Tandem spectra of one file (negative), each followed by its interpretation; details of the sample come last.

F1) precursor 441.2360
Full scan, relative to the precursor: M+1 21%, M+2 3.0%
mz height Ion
114.0554 100 C5H8NO2-
131.0455 69 C4H7N2O3-
113.0351 38 C4H5N2O2-
96.0085 14 C4H2NO2-
87.0559 7 C3H7N2O-
441.2335 7 C20H33N4O7- precursor
166.0866 5 C9H12NO2-
114.0192 5 C4H4NO3-
213.1231 4 C10H17N2O3-
211.1443 3
Annotation?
Likely formula C20H34N4O7 ([M-H]-, ion C20H33N4O7-). Elutes at 393 s. Energy setting: 35.
Structure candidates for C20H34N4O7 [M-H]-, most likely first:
  CCC(C)C(NC(=O)C(N)CC(=O)O)C(=O)NC(C(=O)N1CCCC1C(=O)O)C(C)C (in silico) (5%)
  CC(C)CC(NC(=O)C(N)CC(=O)O)C(=O)NC(C(=O)N1CCCC1C(=O)O)C(C)C (in silico) (5%)
  other (90%)

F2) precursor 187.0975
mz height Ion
107.0496 100 C7H7O- loss of C2H8O3
79.9569 28
80.9647 5
Best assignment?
Likely formula C9H16O4 ([M-H]-, ion C9H15O4-). Elutes at 439 s. Energy setting: 35.
Structure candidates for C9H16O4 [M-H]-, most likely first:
  3,4-dimethylheptanedioic acid, CC(CCC(=O)O)C(C)CC(=O)O (9%)
  Azelaic acid, O=C(O)CCCCCCCC(=O)O (5%)
  other (86%)

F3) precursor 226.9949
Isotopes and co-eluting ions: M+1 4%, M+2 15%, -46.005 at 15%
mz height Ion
92.9952 100 C3F3-
142.9919 38 C4F5- loss of CH2F2O2
162.9980 17 C4HF6- loss of CHFO2
68.9953 15 CF3-
93.9086 7
130.9830 6
44.9978 6 CHO2-
68.9976 5
102.9883 5
59.0135 4
Annotation?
The ion is C5H2F7O2-. Elutes at 433 s. Energy setting: 35.

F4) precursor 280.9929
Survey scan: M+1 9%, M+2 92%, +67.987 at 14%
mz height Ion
78.9184 100 Br-
193.9602 15 C8H5BrN- loss of C3H5NO2
74.0242 8 C2H4NO2-
219.9759 6 C10H7BrN- loss of CH3NO2
93.0142 4
154.0486 4
113.0202 3
81.0513 3
What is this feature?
Likely formula C11H11BrN2O2 ([M-H]-, ion C11H10BrN2O2-). Class: Indoles and derivatives. Elutes at 404 s. Energy setting: 35.
Structure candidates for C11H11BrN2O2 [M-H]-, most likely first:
  5-Bromo-tryptophan, NC(Cc1c[nH]c2ccc(Br)cc12)C(=O)O (18%)
  2-amino-3-(6-bromo-1H-indol-3-yl)propanoic acid, NC(Cc1c[nH]c2cc(Br)ccc12)C(=O)O (18%)
  other (64%)

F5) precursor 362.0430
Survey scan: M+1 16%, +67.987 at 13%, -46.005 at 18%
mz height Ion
198.0221 100 C8H8NO3S-
134.0604 60 C8H8NO-
294.0543 17 C12H12N3O4S- loss of CHNaO2
150.0554 6 C8H8NO2-
114.9487 3
220.0043 3
92.0501 3
83.0498 3
Identity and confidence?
The ion is C13H13N3NaO6S-. Class: Benzene and substituted derivatives. Another ion of the same compound would help confirm this. Elutes at 443 s. Energy setting: 35.

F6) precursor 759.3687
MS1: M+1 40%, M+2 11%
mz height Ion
170.0927 100 C7H12N3O2-
96.0085 33 C4H2NO2-
113.0350 24 C4H5N2O2-
759.3659 22 C35H51N8O11- precursor
164.0708 21 C9H10NO2-
98.0241 19 C4H4NO2-
462.2344 16
118.0655 15 C8H8N-
479.2609 14
261.0869 12 C13H13N2O4-
Best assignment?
Likely formula C35H52N8O11 ([M-H]-, ion C35H51N8O11-). Class: Carboxylic acids and derivatives. Elutes at 412 s. Energy setting: 35.

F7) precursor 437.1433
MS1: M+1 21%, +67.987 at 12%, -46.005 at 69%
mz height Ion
192.1146 100 C12H16O2-•
193.1223 35 C12H17O2-
391.1357 19 C18H24NaO8- loss of CH2O2
113.0238 16 C5H5O3-
85.0290 8 C4H5O2-
97.0290 7 C5H5O2-
187.0063 7
75.0083 6 C2H3O3-
99.0081 5 C4H3O3-
369.1531 5 C18H25O8- loss of CHNaO2
What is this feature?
The ion is C19H26NaO10-. Another ion of the same compound would help confirm this. Elutes at 444 s. Energy setting: 35.

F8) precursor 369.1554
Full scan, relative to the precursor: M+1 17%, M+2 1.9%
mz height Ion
193.1225 100 C12H17O2-
113.0238 46 C5H5O3-
85.0290 28 C4H5O2-
59.0134 23 C2H3O2-
71.0134 18 C3H3O2-
99.0082 16 C4H3O3-
75.0083 12 C2H3O3-
95.0133 11 C5H3O2-
87.0082 7 C3H3O3-
117.0187 6 C4H5O4-
What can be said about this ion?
Likely formula C18H26O8 ([M-H]-, ion C18H25O8-). Class: Organooxygen compounds. Elutes at 422 s. Energy setting: 35.

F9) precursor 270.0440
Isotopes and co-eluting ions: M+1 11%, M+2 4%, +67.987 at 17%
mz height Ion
93.0010 100 C2H5O2S-
78.9854 9 CH3O2S-
63.9621 3
What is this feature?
Likely formula C11H13NO5S ([M-H]-, ion C11H12NO5S-). Elutes at 401 s. Energy setting: 35.

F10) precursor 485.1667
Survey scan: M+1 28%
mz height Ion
113.0238 100 C5H5O3-
85.0290 44 C4H5O2-
59.0134 29 C2H3O2-
175.0240 26 C6H7O6-
95.0133 26 C5H3O2-
233.1173 22 C14H17O3-
250.1198 21 C14H18O4-•
235.0965 21 C13H15O4-
99.0081 20 C4H3O3-
218.0938 17 C13H14O3-•
Which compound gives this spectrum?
Likely formula C22H30O12 ([M-H]-, ion C22H29O12-). Elutes at 430 s. Energy setting: 35.

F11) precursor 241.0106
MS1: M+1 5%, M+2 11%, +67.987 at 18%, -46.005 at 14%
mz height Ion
116.9951 100 C5F3-
137.0013 73 C5HF4-
68.9953 35 CF3-
157.0075 34 C5H2F5- loss of CH2F2O2
104.9952 17 C4F3-
154.9918 16 C5F5- loss of CH4F2O2
130.9921 16
92.9953 15 C3F3-
62.9884 14 CFO2-
57.0342 13
Identity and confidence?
The ion is C6H4F7O2-. Elutes at 435 s. Energy setting: 35.

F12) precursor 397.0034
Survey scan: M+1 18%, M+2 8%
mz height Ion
187.0061 100 C7H7O4S-
107.0496 33 C7H7O-
79.9569 9
What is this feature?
The ion is C14H14NaO8S2-. Another ion of the same compound would help confirm this. Elutes at 441 s. Energy setting: 35.

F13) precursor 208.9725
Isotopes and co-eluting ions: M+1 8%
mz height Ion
129.0150 100 C6H3F2O- loss of SO3
104.9952 17
92.9952 16
44.9977 11 CHO2-
89.0027 5
125.0012 4
109.0092 4
68.9954 3
79.9570 3
Which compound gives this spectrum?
Likely formula C6H4F2O4S ([M-H]-, ion C6H3F2O4S-). Class: Organic sulfuric acids and derivatives. Elutes at 432 s. Energy setting: 35.
Structure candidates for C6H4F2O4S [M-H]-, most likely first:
  (2,6-difluorophenyl) hydrogen sulfate, O=S(=O)(O)Oc1c(F)cccc1F (11%)
  (2,4-difluorophenyl) hydrogen sulfate, O=S(=O)(O)Oc1ccc(F)cc1F (7%)
  other (82%)

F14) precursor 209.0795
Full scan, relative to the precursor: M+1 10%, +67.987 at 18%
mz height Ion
104.9952 100 C4H2NaO2-
141.0914 92 C8H13O2- loss of CHNaO2
92.9952 90 C3H2NaO2-
44.9977 66 CHO2-
209.0785 37 C9H14NaO4- precursor
75.9412 34
76.9491 30
181.0842 26 C8H14NaO3- loss of CO
125.0012 25
68.9954 24 CH2NaO2-
What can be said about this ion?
The ion is C9H14NaO4-. Another ion of the same compound would help confirm this. Elutes at 438 s. Energy setting: 35.

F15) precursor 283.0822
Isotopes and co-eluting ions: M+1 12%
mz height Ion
107.0496 100 C7H7O-
85.0290 48 C4H5O2-
113.0238 42 C5H5O3-
59.0134 34 C2H3O2-
71.0134 27 C3H3O2-
75.0083 24 C2H3O3-
99.0082 20 C4H3O3-
87.0083 16 C3H3O3-
95.0133 13 C5H3O2-
57.0341 12 C3H5O-
What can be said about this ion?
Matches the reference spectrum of P-cresol glucuronide. Formula C13H16O7, ion [M-H]-, structure Cc1ccc(OC2OC(C(=O)O)C(O)C(O)C2O)cc1. Stereochemistry is not determined. Class: Organooxygen compounds. Elutes at 412 s. Energy setting: 35.

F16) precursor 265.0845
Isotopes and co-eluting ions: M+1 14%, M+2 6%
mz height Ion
96.9690 100 H2O4P-
78.9586 60 O3P-
219.8446 7
184.8759 3
Which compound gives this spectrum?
Likely formula C10H19O6P ([M-H]-, ion C10H18O6P-). Elutes at 430 s. Energy setting: 35.

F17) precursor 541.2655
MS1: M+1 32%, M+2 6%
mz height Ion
541.2643 100 C27H41O11- precursor
75.0083 80 C2H3O3-
113.0238 69 C5H5O3-
85.0290 56 C4H5O2-
125.0601 18 C7H9O2-
71.0133 12 C3H3O2-
95.0132 7 C5H3O2-
301.1801 7 C19H25O3-
99.0082 5 C4H3O3-
72.9926 5 C2HO3-
What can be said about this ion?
The ion is C27H41O11-. Class: Steroids and steroid derivatives. Elutes at 443 s. Energy setting: 35.

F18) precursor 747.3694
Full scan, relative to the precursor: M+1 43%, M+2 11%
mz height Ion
398.1665 100 C16H24N5O7-
184.0717 46 C7H10N3O3-
747.3673 38 C34H51N8O11- precursor
127.0506 27 C5H7N2O2-
287.1349 25 C11H19N4O5-
341.1454 22
167.0460 21 C7H7N2O3-
185.0558 19 C7H9N2O4-
166.0614 18 C7H8N3O2-
186.1241 15 C8H16N3O2-
Identity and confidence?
Likely formula C34H52N8O11 ([M-H]-, ion C34H51N8O11-). Class: Polypeptides. Elutes at 390 s. Energy setting: 35.

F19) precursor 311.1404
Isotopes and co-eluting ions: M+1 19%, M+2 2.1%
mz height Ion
91.0551 100 C7H7-
71.0248 73 C2H3N2O-
147.0449 68 C9H7O2-
175.0875 62 C10H11N2O-
164.0715 56 C9H10NO2-
311.1401 33 C18H19N2O3- precursor
163.0875 24 C9H11N2O-
146.0609 20 C9H8NO-
118.0660 10 C8H8N-
72.0089 8 C2H2NO2-
Identity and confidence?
The ion is C18H19N2O3-. Class: Carboxylic acids and derivatives. Elutes at 399 s. Energy setting: 35.

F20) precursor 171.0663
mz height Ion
127.0757 100 C7H11O2- loss of CO2
114.9510 46
98.9562 13
92.9952 13
96.9405 10
126.8803 8
44.9978 8 CHO2-
142.9458 7
68.9953 6
104.9951 6
What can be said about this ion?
Likely formula C8H12O4 ([M-H]-, ion C8H11O4-). Elutes at 425 s. Energy setting: 35.
Structure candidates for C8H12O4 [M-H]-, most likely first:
  cyclohexane-1,1-dicarboxylic acid, O=C(O)C1(C(=O)O)CCCCC1 (5%)
  2-methylcyclopentane-1,1-dicarboxylic acid, CC1CCCC1(C(=O)O)C(=O)O (4%)
  3,4,4-trimethylpent-2-enedioic acid, CC(=CC(=O)O)C(C)(C)C(=O)O (3%)
  1,3-Cyclohexanedicarboxylic acid, O=C(O)C1CCCC(C(=O)O)C1 (3%)
  other (85%)

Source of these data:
Organism or sample type: Homo sapiens
Instrument: Thermo Orbitrap Fusion Lumos Tribrid
Clinical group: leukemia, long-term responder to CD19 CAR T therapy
Method: reversed-phase negative
Treatment: CD19 CAR T cell therapy
Material: bone marrow serum
Time: day 28 after CAR T infusion
Sample metadata: outcome: Long-term responders
Data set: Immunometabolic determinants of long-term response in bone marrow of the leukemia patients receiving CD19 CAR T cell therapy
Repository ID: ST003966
